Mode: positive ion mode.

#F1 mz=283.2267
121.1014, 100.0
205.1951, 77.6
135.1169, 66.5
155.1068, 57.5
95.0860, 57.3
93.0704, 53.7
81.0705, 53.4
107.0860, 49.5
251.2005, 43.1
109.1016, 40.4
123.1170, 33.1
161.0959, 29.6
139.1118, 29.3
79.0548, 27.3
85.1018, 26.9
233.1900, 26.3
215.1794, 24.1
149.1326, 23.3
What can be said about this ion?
The ion is C17H31O3+. Estimated probability 0.99. It comes off at 647 s.
Peaks:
- 79.0548 C6H7+
- 81.0705 C6H9+
- 85.1018 C6H13+ (loss of C11H18O3)
- 93.0704 C7H9+ (loss of C10H22O3)
- 95.0860 C7H11+ (loss of C10H20O3)
- 107.0860 C8H11+ (loss of C9H20O3)
- 109.1016 C8H13+ (loss of C9H18O3)
- 121.1014 C9H13+ (loss of C8H18O3)
- 123.1170 C9H15+ (loss of C8H16O3)
- 135.1169 C10H15+ (loss of C7H16O3)
- 139.1118 C9H15O+ (loss of C8H16O2)
- 149.1326 C11H17+ (loss of C6H14O3)
- 155.1068 C9H15O2+ (loss of C8H16O)
- 205.1951 C15H25+ (loss of C2H6O3)
- 215.1794 C16H23+ (loss of CH8O3)
- 233.1900 C16H25O+ (loss of CH6O2)
- 251.2005 C16H27O2+ (loss of CH4O)

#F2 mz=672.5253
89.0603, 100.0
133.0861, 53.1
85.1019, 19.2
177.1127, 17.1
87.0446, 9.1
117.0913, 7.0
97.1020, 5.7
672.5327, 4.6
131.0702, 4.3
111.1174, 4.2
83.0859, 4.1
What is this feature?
Likely formula C34H70O11 ([M+NH4]+, ion C34H74NO11+). Likely class: Organooxygen compounds. Estimated probability 0.97. It comes off at 674 s.
Peaks:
- 83.0859 C6H11+
- 85.1019 C6H13+
- 87.0446 C4H7O2+
- 89.0603 C4H9O2+
- 97.1020 C7H13+
- 111.1174 C8H15+
- 117.0913 C6H13O2+
- 131.0702 C6H11O3+
- 133.0861 C6H13O3+
- 177.1127 C8H17O4+
- 672.5327 C34H74NO11+ (precursor)
Ranked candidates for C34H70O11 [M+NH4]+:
- CCCCCCCCCCCCCCOCCOCCOCCOCCOCCOCCOCCOCCOCCOCCO (50%)
- something else (50%)

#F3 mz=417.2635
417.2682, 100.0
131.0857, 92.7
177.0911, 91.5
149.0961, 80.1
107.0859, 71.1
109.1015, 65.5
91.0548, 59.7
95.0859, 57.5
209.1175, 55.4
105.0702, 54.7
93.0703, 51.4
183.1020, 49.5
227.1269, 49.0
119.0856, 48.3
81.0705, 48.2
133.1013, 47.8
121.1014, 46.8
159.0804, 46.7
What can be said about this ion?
No confident match or formula. It comes off at 649 s.

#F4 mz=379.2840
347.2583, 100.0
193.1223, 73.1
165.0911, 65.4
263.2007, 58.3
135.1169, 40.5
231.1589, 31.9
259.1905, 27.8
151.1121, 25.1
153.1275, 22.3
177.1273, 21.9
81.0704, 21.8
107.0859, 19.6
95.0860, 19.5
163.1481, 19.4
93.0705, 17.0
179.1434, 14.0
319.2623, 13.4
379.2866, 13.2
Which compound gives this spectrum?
The ion is C23H39O4+. Estimated probability 0.97. It comes off at 690 s.
Peaks:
- 81.0704 C6H9+
- 93.0705 C7H9+
- 95.0860 C7H11+
- 107.0859 C8H11+
- 135.1169 C10H15+
- 151.1121 C10H15O+
- 153.1275 C10H17O+
- 163.1481 C12H19+
- 165.0911 C10H13O2+
- 177.1273 C12H17O+
- 179.1434 C12H19O+
- 193.1223 C12H17O2+ (loss of C11H22O2)
- 231.1589 C12H23O4+ (loss of C11H16)
- 259.1905 C14H27O4+ (loss of C9H12)
- 263.2007 C17H27O2+ (loss of C6H12O2)
- 347.2583 C22H35O3+ (loss of CH4O)
- 379.2866 C23H39O4+ (precursor)

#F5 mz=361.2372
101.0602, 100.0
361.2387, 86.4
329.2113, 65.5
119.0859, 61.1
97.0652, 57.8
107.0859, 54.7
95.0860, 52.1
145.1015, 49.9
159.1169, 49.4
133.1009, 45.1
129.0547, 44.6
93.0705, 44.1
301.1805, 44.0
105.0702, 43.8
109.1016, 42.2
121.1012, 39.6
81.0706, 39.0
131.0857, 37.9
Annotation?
The ion is C22H33O4+. Estimated probability 1.00. It comes off at 639 s.
Peaks:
- 81.0706 C6H9+
- 93.0705 C7H9+
- 95.0860 C7H11+
- 97.0652 C6H9O+
- 101.0602 C5H9O2+
- 105.0702 C8H9+
- 107.0859 C8H11+
- 109.1016 C8H13+
- 119.0859 C9H11+
- 121.1012 C9H13+
- 129.0547 C6H9O3+
- 131.0857 C10H11+
- 133.1009 C10H13+
- 145.1015 C11H13+
- 159.1169 C12H15+
- 301.1805 C19H25O3+ (loss of C3H8O)
- 329.2113 C21H29O3+ (loss of CH4O)
- 361.2387 C22H33O4+ (precursor)

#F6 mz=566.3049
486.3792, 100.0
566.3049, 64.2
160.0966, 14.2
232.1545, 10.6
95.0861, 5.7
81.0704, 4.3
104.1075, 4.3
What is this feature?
No annotation. It comes off at 698 s.

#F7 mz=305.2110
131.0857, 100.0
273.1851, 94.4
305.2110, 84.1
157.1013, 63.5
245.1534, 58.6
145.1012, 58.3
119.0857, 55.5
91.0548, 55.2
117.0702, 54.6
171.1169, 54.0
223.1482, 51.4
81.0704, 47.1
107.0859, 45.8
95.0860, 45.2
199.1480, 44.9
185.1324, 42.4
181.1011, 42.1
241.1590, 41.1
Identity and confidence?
The ion is C19H29O3+. Estimated probability 1.00. It comes off at 624 s.
Peaks:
- 81.0704 C6H9+
- 91.0548 C7H7+
- 95.0860 C7H11+
- 107.0859 C8H11+ (loss of C11H18O3)
- 117.0702 C9H9+ (loss of C10H20O3)
- 119.0857 C9H11+ (loss of C10H18O3)
- 131.0857 C10H11+ (loss of C9H18O3)
- 145.1012 C11H13+ (loss of C8H16O3)
- 157.1013 C12H13+ (loss of C7H16O3)
- 171.1169 C13H15+ (loss of C6H14O3)
- 185.1324 C14H17+ (loss of C5H12O3)
- 199.1480 C15H19+ (loss of C4H10O3)
- 223.1482 C17H19+ (loss of C2H10O3)
- 241.1590 C17H21O+ (loss of C2H8O2)
- 273.1851 C18H25O2+ (loss of CH4O)
- 305.2110 C19H29O3+ (precursor)

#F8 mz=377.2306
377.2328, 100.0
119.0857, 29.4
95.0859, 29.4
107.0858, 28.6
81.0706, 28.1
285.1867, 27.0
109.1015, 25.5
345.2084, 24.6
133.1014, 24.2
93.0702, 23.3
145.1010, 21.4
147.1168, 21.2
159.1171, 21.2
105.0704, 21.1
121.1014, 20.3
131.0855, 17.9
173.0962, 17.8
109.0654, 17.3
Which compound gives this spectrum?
The ion is C22H33O5+. Estimated probability 1.00. It comes off at 629 s.
Peaks:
- 81.0706 C6H9+
- 93.0702 C7H9+
- 95.0859 C7H11+
- 105.0704 C8H9+
- 107.0858 C8H11+
- 109.0654 C7H9O+
- 109.1015 C8H13+
- 119.0857 C9H11+
- 121.1014 C9H13+
- 131.0855 C10H11+
- 133.1014 C10H13+
- 145.1010 C11H13+
- 147.1168 C11H15+
- 159.1171 C12H15+
- 173.0962 C12H13O+
- 285.1867 C19H25O2+ (loss of C3H8O3)
- 345.2084 C21H29O4+ (loss of CH4O)
- 377.2328 C22H33O5+ (precursor)

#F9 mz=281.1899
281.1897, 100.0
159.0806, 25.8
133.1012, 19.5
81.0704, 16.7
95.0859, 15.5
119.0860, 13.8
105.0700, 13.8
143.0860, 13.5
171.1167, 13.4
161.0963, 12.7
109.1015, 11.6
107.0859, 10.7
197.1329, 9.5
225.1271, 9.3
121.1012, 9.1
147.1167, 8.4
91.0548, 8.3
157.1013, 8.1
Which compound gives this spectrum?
The ion is C20H25O+. Estimated probability 1.00. It comes off at 648 s.
Peaks:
- 81.0704 C6H9+
- 91.0548 C7H7+ (loss of C13H18O)
- 95.0859 C7H11+ (loss of C13H14O)
- 105.0700 C8H9+ (loss of C12H16O)
- 107.0859 C8H11+ (loss of C12H14O)
- 109.1015 C8H13+ (loss of C12H12O)
- 119.0860 C9H11+ (loss of C11H14O)
- 121.1012 C9H13+ (loss of C11H12O)
- 133.1012 C10H13+ (loss of C10H12O)
- 143.0860 C11H11+ (loss of C9H14O)
- 147.1167 C11H15+ (loss of C9H10O)
- 157.1013 C12H13+ (loss of C8H12O)
- 159.0806 C11H11O+ (loss of C9H14)
- 161.0963 C11H13O+ (loss of C9H12)
- 171.1167 C13H15+ (loss of C7H10O)
- 197.1329 C15H17+ (loss of C5H8O)
- 225.1271 C16H17O+ (loss of C4H8)
- 281.1897 C20H25O+ (precursor)

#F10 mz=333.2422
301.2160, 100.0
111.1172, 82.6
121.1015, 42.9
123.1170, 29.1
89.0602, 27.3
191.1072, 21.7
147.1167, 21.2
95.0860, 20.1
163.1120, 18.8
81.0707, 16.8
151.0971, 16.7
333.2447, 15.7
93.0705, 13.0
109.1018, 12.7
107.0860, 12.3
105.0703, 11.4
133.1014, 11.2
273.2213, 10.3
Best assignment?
The ion is C21H33O3+. Estimated probability 1.00. It comes off at 660 s.
Peaks:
- 81.0707 C6H9+
- 93.0705 C7H9+
- 95.0860 C7H11+
- 105.0703 C8H9+
- 107.0860 C8H11+
- 109.1018 C8H13+
- 111.1172 C8H15+
- 121.1015 C9H13+
- 123.1170 C9H15+
- 133.1014 C10H13+
- 147.1167 C11H15+ (loss of C10H18O3)
- 163.1120 C11H15O+ (loss of C10H18O2)
- 191.1072 C12H15O2+ (loss of C9H18O)
- 273.2213 C19H29O+ (loss of C2H4O2)
- 301.2160 C20H29O2+ (loss of CH4O)
- 333.2447 C21H33O3+ (precursor)

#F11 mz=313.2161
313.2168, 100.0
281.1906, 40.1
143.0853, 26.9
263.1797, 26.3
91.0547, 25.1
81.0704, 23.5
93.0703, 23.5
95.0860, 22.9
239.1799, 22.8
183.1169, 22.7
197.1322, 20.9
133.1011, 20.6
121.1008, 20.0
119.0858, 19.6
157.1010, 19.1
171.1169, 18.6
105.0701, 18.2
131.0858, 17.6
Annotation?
The ion is C21H29O2+. Estimated probability 1.00. It comes off at 648 s.
Peaks:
- 81.0704 C6H9+
- 91.0547 C7H7+
- 93.0703 C7H9+
- 95.0860 C7H11+
- 105.0701 C8H9+
- 119.0858 C9H11+ (loss of C12H18O2)
- 121.1008 C9H13+ (loss of C12H16O2)
- 131.0858 C10H11+ (loss of C11H18O2)
- 133.1011 C10H13+ (loss of C11H16O2)
- 143.0853 C11H11+ (loss of C10H18O2)
- 157.1010 C12H13+ (loss of C9H16O2)
- 171.1169 C13H15+ (loss of C8H14O2)
- 183.1169 C14H15+ (loss of C7H14O2)
- 197.1322 C15H17+ (loss of C6H12O2)
- 239.1799 C18H23+ (loss of C3H6O2)
- 263.1797 C20H23+ (loss of CH6O2)
- 281.1906 C20H25O+ (loss of CH4O)
- 313.2168 C21H29O2+ (precursor)

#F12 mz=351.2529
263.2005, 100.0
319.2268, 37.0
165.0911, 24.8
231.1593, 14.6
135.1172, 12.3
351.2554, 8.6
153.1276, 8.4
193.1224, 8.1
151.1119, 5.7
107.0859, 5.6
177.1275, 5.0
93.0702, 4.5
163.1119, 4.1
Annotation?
Likely formula C21H34O4 ([M+H]+, ion C21H35O4+). Estimated probability 0.90. It comes off at 671 s.
Peaks:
- 93.0702 C7H9+
- 107.0859 C8H11+
- 135.1172 C10H15+
- 151.1119 C10H15O+
- 153.1276 C10H17O+ (loss of C11H18O3)
- 163.1119 C11H15O+ (loss of C10H20O3)
- 165.0911 C10H13O2+ (loss of C11H22O2)
- 177.1275 C12H17O+ (loss of C9H18O3)
- 193.1224 C12H17O2+ (loss of C9H18O2)
- 231.1593 C12H23O4+ (loss of C9H12)
- 263.2005 C17H27O2+ (loss of C4H8O2)
- 319.2268 C20H31O3+ (loss of CH4O)
- 351.2554 C21H35O4+ (precursor)

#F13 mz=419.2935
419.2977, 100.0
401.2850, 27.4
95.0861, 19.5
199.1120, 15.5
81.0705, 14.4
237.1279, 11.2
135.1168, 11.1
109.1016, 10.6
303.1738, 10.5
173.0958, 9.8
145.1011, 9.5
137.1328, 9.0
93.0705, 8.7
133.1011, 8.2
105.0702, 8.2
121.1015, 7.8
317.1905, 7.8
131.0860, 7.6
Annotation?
Best ion formula, uncertain: C29H39O2+. Estimated probability 0.57. It comes off at 668 s.
Peaks:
- 81.0705 C6H9+
- 93.0705 C7H9+
- 95.0861 C7H11+
- 105.0702 C8H9+
- 109.1016 C8H13+
- 121.1015 C9H13+
- 131.0860 C10H11+
- 133.1011 C10H13+
- 135.1168 C10H15+
- 137.1328 C10H17+
- 145.1011 C11H13+
- 173.0958 C12H13O+
- 199.1120 C14H15O+
- 237.1279 C17H17O+ (loss of C12H22O)
- 317.1905 C23H25O+ (loss of C6H14O)
- 401.2850 C29H37O+ (loss of H2O)
- 419.2977 C29H39O2+ (precursor)

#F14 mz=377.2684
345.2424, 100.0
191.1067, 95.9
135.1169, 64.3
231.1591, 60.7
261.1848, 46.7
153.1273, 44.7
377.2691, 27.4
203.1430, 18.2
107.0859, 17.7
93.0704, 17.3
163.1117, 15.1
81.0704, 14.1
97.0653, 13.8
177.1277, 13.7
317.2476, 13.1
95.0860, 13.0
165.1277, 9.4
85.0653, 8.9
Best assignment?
The ion is C23H37O4+. Estimated probability 0.99. It comes off at 684 s.
Peaks:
- 81.0704 C6H9+
- 85.0653 C5H9O+
- 93.0704 C7H9+
- 95.0860 C7H11+
- 97.0653 C6H9O+
- 107.0859 C8H11+
- 135.1169 C10H15+
- 153.1273 C10H17O+
- 163.1117 C11H15O+
- 165.1277 C11H17O+
- 177.1277 C12H17O+
- 191.1067 C12H15O2+ (loss of C11H22O2)
- 203.1430 C14H19O+ (loss of C9H18O3)
- 231.1591 C12H23O4+ (loss of C11H14)
- 261.1848 C17H25O2+ (loss of C6H12O2)
- 317.2476 C21H33O2+ (loss of C2H4O2)
- 345.2424 C22H33O3+ (loss of CH4O)
- 377.2691 C23H37O4+ (precursor)

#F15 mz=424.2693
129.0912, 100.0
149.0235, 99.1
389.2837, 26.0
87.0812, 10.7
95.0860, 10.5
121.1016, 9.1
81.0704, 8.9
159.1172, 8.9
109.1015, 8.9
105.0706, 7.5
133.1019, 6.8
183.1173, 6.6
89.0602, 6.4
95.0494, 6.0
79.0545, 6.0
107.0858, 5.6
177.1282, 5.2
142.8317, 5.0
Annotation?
The ion is C23H38NO6+. Estimated probability 0.96. It comes off at 661 s.
Peaks:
- 79.0545 C6H7+
- 81.0704 C6H9+
- 87.0812 C5H11O+
- 95.0494 C6H7O+
- 95.0860 C7H11+
- 105.0706 C8H9+
- 107.0858 C8H11+
- 109.1015 C8H13+
- 121.1016 C9H13+
- 129.0912 C7H13O2+
- 133.1019 C10H13+
- 149.0235 C8H5O3+
- 159.1172 C12H15+
- 177.1282 C12H17O+
- 183.1173 C14H15+

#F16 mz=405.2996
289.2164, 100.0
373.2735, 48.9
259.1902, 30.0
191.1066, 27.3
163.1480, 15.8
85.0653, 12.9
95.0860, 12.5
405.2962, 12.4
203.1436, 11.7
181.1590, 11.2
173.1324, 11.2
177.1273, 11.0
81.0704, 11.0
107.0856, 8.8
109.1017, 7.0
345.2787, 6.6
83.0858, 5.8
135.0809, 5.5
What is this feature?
The ion is C25H41O4+. Estimated probability 0.97. It comes off at 707 s.
Peaks:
- 81.0704 C6H9+
- 83.0858 C6H11+
- 85.0653 C5H9O+
- 95.0860 C7H11+
- 107.0856 C8H11+
- 109.1017 C8H13+
- 135.0809 C9H11O+
- 163.1480 C12H19+
- 173.1324 C13H17+
- 177.1273 C12H17O+
- 181.1590 C12H21O+
- 191.1066 C12H15O2+
- 203.1436 C14H19O+
- 259.1902 C14H27O4+ (loss of C11H14)
- 289.2164 C19H29O2+ (loss of C6H12O2)
- 345.2787 C23H37O2+ (loss of C2H4O2)
- 373.2735 C24H37O3+ (loss of CH4O)

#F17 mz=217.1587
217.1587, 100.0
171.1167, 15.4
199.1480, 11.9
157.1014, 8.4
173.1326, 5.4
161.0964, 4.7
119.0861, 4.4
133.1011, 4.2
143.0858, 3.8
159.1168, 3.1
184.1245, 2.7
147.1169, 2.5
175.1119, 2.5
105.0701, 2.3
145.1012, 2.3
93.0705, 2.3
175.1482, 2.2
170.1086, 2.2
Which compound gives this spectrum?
The ion is C15H21O+. Estimated probability 1.00. It comes off at 638 s.
Peaks:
- 93.0705 C7H9+ (loss of C8H12O)
- 105.0701 C8H9+ (loss of C7H12O)
- 119.0861 C9H11+ (loss of C6H10O)
- 133.1011 C10H13+ (loss of C5H8O)
- 143.0858 C11H11+ (loss of C4H10O)
- 145.1012 C11H13+ (loss of C4H8O)
- 147.1169 C11H15+ (loss of C4H6O)
- 157.1014 C12H13+ (loss of C3H8O)
- 159.1168 C12H15+ (loss of C3H6O)
- 161.0964 C11H13O+ (loss of C4H8)
- 170.1086 C13H14+•
- 171.1167 C13H15+ (loss of C2H6O)
- 173.1326 C13H17+ (loss of C2H4O)
- 175.1119 C12H15O+ (loss of C3H6)
- 175.1482 C13H19+ (loss of C2H2O)
- 184.1245 C14H16+•
- 199.1480 C15H19+ (loss of H2O)
- 217.1587 C15H21O+ (precursor)

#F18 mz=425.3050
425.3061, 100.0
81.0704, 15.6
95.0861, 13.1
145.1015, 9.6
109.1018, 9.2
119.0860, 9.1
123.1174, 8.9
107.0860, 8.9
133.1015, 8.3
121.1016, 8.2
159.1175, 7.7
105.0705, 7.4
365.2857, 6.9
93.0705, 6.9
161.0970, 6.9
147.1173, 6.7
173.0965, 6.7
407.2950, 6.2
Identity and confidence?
The ion is C28H41O3+. Estimated probability 0.98. It comes off at 658 s.
Peaks:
- 81.0704 C6H9+
- 93.0705 C7H9+
- 95.0861 C7H11+
- 105.0705 C8H9+
- 107.0860 C8H11+
- 109.1018 C8H13+
- 119.0860 C9H11+
- 121.1016 C9H13+
- 123.1174 C9H15+
- 133.1015 C10H13+
- 145.1015 C11H13+
- 147.1173 C11H15+
- 159.1175 C12H15+
- 161.0970 C11H13O+
- 173.0965 C12H13O+
- 365.2857 C26H37O+ (loss of C2H4O2)
- 407.2950 C28H39O2+ (loss of H2O)
- 425.3061 C28H41O3+ (precursor)

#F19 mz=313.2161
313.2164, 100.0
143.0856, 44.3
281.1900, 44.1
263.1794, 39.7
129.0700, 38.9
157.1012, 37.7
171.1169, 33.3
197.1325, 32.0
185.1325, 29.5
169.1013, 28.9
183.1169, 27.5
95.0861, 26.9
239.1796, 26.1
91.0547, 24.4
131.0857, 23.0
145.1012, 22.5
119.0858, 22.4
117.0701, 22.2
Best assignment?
The ion is C21H29O2+. Estimated probability 1.00. It comes off at 622 s.
Peaks:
- 91.0547 C7H7+
- 95.0861 C7H11+
- 117.0701 C9H9+ (loss of C12H20O2)
- 119.0858 C9H11+ (loss of C12H18O2)
- 129.0700 C10H9+ (loss of C11H20O2)
- 131.0857 C10H11+ (loss of C11H18O2)
- 143.0856 C11H11+ (loss of C10H18O2)
- 145.1012 C11H13+ (loss of C10H16O2)
- 157.1012 C12H13+ (loss of C9H16O2)
- 169.1013 C13H13+ (loss of C8H16O2)
- 171.1169 C13H15+ (loss of C8H14O2)
- 183.1169 C14H15+ (loss of C7H14O2)
- 185.1325 C14H17+ (loss of C7H12O2)
- 197.1325 C15H17+ (loss of C6H12O2)
- 239.1796 C18H23+ (loss of C3H6O2)
- 263.1794 C20H23+ (loss of CH6O2)
- 281.1900 C20H25O+ (loss of CH4O)
- 313.2164 C21H29O2+ (precursor)

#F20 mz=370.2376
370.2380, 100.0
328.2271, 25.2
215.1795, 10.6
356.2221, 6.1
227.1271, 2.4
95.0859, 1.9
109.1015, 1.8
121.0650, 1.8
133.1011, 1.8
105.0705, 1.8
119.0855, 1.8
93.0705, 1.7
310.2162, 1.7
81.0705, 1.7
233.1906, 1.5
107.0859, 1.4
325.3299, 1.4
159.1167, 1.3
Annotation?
The ion is C23H32NO3+. Estimated probability 1.00. It comes off at 638 s.
Peaks:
- 81.0705 C6H9+
- 93.0705 C7H9+
- 95.0859 C7H11+
- 105.0705 C8H9+
- 107.0859 C8H11+
- 109.1015 C8H13+
- 119.0855 C9H11+
- 121.0650 C8H9O+
- 133.1011 C10H13+
- 159.1167 C12H15+
- 215.1795 C16H23+ (loss of C7H9NO3)
- 233.1906 C16H25O+ (loss of C7H7NO2)
- 328.2271 C21H30NO2+ (loss of C2H2O)
- 356.2221 C22H30NO3+ (loss of CH2)
- 370.2380 C23H32NO3+ (precursor)

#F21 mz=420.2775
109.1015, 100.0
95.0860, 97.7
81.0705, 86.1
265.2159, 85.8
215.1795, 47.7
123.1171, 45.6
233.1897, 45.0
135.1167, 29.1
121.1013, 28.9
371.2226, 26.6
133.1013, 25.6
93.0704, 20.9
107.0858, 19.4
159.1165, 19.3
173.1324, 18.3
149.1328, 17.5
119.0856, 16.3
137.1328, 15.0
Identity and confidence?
Likely formula C21H38O5S ([M+NH4]+, ion C21H42NO5S+). Estimated probability 0.90. It comes off at 656 s.
Peaks:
- 81.0705 C6H9+
- 93.0704 C7H9+
- 95.0860 C7H11+
- 107.0858 C8H11+
- 109.1015 C8H13+
- 119.0856 C9H11+
- 121.1013 C9H13+
- 123.1171 C9H15+
- 133.1013 C10H13+
- 135.1167 C10H15+
- 137.1328 C10H17+
- 149.1328 C11H17+
- 159.1165 C12H15+
- 173.1324 C13H17+
- 215.1795 C16H23+

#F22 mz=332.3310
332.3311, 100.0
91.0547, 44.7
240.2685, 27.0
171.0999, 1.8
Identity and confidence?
The ion is C23H42N+. Likely class: Benzene and substituted derivatives. Estimated probability 1.00. It comes off at 625 s.
Peaks:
- 91.0547 C7H7+
- 240.2685 C16H34N+ (loss of C7H8)
- 332.3311 C23H42N+ (precursor)

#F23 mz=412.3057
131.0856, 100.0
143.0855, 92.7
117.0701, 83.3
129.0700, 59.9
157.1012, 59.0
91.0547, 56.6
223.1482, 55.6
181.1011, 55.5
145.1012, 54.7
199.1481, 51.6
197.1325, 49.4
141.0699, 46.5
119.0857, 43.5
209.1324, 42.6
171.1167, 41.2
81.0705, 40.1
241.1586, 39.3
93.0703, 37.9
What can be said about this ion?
The ion is C23H42NO5+. Estimated probability 0.91. It comes off at 623 s.
Peaks:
- 81.0705 C6H9+
- 91.0547 C7H7+
- 93.0703 C7H9+
- 117.0701 C9H9+
- 119.0857 C9H11+
- 129.0700 C10H9+
- 131.0856 C10H11+
- 141.0699 C11H9+
- 143.0855 C11H11+
- 145.1012 C11H13+
- 157.1012 C12H13+
- 171.1167 C13H15+
- 181.1011 C14H13+
- 197.1325 C15H17+
- 199.1481 C15H19+
- 209.1324 C16H17+
- 223.1482 C17H19+ (loss of C6H23NO5)

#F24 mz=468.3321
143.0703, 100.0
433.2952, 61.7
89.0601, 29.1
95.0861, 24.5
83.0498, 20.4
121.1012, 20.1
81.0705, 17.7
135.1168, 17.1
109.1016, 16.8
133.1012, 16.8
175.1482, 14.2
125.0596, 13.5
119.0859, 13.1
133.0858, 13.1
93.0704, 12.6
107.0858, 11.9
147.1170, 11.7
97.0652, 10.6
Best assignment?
The ion is C26H46NO6+. Estimated probability 0.99. It comes off at 655 s.
Peaks:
- 81.0705 C6H9+
- 83.0498 C5H7O+
- 93.0704 C7H9+
- 95.0861 C7H11+
- 97.0652 C6H9O+
- 107.0858 C8H11+
- 109.1016 C8H13+
- 119.0859 C9H11+
- 121.1012 C9H13+
- 125.0596 C7H9O2+
- 133.1012 C10H13+
- 135.1168 C10H15+
- 143.0703 C7H11O3+
- 147.1170 C11H15+
- 175.1482 C13H19+
- 433.2952 C26H41O5+ (loss of H2O + NH3)

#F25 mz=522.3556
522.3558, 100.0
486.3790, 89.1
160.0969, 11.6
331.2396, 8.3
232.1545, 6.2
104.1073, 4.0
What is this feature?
Unassigned. It comes off at 693 s.

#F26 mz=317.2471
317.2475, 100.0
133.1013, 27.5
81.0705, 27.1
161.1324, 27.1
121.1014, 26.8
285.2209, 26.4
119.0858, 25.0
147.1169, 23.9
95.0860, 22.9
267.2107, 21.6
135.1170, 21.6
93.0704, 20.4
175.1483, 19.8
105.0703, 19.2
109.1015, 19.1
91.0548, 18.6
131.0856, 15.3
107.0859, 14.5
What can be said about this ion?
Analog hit: FA 20:5 ethyl ester | [M+H]+ | delta -14.0157 | -CH2. That gives C21H32O2 ([M+H]+). Likely change: one CH2 fewer (demethylated form or lower homolog). It comes off at 675 s.
Peaks:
- 81.0705 C6H9+
- 91.0548 C7H7+
- 93.0704 C7H9+
- 95.0860 C7H11+
- 105.0703 C8H9+
- 107.0859 C8H11+
- 109.1015 C8H13+
- 119.0858 C9H11+ (loss of C12H22O2)
- 121.1014 C9H13+ (loss of C12H20O2)
- 131.0856 C10H11+ (loss of C11H22O2)
- 133.1013 C10H13+ (loss of C11H20O2)
- 135.1170 C10H15+ (loss of C11H18O2)
- 147.1169 C11H15+ (loss of C10H18O2)
- 161.1324 C12H17+ (loss of C9H16O2)
- 175.1483 C13H19+ (loss of C8H14O2)
- 267.2107 C20H27+ (loss of CH6O2)
- 317.2475 C21H33O2+ (precursor)

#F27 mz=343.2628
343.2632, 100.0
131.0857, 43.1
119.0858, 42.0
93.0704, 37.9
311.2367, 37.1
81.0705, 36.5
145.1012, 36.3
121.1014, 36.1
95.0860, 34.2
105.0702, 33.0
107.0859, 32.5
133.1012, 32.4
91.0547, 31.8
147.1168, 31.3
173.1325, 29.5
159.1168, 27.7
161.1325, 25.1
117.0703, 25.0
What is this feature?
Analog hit: FA 22:6 | [M+H]+ | delta +14.0157 | +CH2. So [M+H]+ of C23H34O2. Probably one more CH2 (methylated form or homolog); the site is not known. The link is tentative. It comes off at 680 s.
Peaks:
- 81.0705 C6H9+
- 91.0547 C7H7+
- 93.0704 C7H9+
- 95.0860 C7H11+
- 105.0702 C8H9+
- 107.0859 C8H11+
- 117.0703 C9H9+
- 119.0858 C9H11+
- 121.1014 C9H13+
- 131.0857 C10H11+
- 133.1012 C10H13+
- 145.1012 C11H13+ (loss of C12H22O2)
- 147.1168 C11H15+ (loss of C12H20O2)
- 159.1168 C12H15+ (loss of C11H20O2)
- 161.1325 C12H17+ (loss of C11H18O2)
- 173.1325 C13H17+ (loss of C10H18O2)
- 311.2367 C22H31O+ (loss of CH4O)
- 343.2632 C23H35O2+ (precursor)

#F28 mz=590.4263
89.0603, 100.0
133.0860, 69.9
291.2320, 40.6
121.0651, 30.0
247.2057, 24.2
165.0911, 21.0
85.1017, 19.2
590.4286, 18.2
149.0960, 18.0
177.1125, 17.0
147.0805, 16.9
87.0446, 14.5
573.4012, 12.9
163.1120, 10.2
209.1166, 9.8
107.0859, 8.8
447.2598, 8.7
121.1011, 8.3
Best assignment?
The ion is C31H60NO9+. Likely class: Phenol ethers. Estimated probability 1.00. It comes off at 640 s.
Peaks:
- 85.1017 C6H13+
- 87.0446 C4H7O2+
- 107.0859 C8H11+
- 121.0651 C8H9O+
- 121.1011 C9H13+
- 147.0805 C10H11O+
- 149.0960 C10H13O+
- 163.1120 C11H15O+
- 165.0911 C10H13O2+
- 247.2057 C17H27O+
- 291.2320 C19H31O2+
- 447.2598 C22H39O9+ (loss of C9H21N)
- 573.4012 C31H57O9+ (loss of NH3)
- 590.4286 C31H60NO9+ (precursor)

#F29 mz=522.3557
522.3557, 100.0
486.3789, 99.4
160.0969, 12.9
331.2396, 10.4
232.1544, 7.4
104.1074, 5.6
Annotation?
Not annotated. It comes off at 677 s.

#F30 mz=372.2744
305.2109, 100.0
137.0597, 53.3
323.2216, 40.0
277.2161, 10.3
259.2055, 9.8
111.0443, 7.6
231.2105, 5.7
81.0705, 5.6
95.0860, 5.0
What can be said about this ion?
The ion is C20H38NO5+. Estimated probability 0.99. It comes off at 628 s.
Peaks:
- 81.0705 C6H9+
- 95.0860 C7H11+
- 111.0443 C6H7O2+
- 137.0597 C8H9O2+
- 231.2105 C17H27+ (loss of C3H11NO5)
- 259.2055 C18H27O+ (loss of C2H11NO4)
- 277.2161 C18H29O2+ (loss of C2H9NO3)
- 305.2109 C19H29O3+ (loss of CH9NO2)
- 323.2216 C19H31O4+ (loss of CH7NO)

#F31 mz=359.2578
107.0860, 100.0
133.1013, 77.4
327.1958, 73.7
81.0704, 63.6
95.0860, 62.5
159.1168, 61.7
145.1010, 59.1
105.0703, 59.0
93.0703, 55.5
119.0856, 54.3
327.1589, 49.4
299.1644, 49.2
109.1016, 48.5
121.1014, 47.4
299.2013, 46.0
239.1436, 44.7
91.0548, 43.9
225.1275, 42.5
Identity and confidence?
The ion is C23H35O3+. Estimated probability 0.99. It comes off at 625 s.
Peaks:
- 81.0704 C6H9+
- 91.0548 C7H7+
- 93.0703 C7H9+
- 95.0860 C7H11+
- 105.0703 C8H9+
- 107.0860 C8H11+
- 109.1016 C8H13+
- 119.0856 C9H11+
- 121.1014 C9H13+
- 133.1013 C10H13+
- 145.1010 C11H13+
- 159.1168 C12H15+
- 299.2013 C20H27O2+ (loss of C3H8O)

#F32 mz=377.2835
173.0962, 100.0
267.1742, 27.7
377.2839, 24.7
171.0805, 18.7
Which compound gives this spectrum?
The ion is C27H37O+. Likely class: Steroids and steroid derivatives. Estimated probability 0.99. It comes off at 724 s.
Peaks:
- 171.0805 C12H11O+
- 173.0962 C12H13O+
- 267.1742 C19H23O+ (loss of C8H14)
- 377.2839 C27H37O+ (precursor)

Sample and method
Source given for the study: environmental samples
Acquired on: Q Exactive
Study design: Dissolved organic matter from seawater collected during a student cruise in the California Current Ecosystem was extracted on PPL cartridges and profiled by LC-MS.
Extract: solid-phase extraction, PPL cartridge
Setting: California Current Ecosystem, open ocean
Material: seawater dissolved organic matter
Data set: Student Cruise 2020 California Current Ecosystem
Tags: DOM, Ocean, CCE
Repository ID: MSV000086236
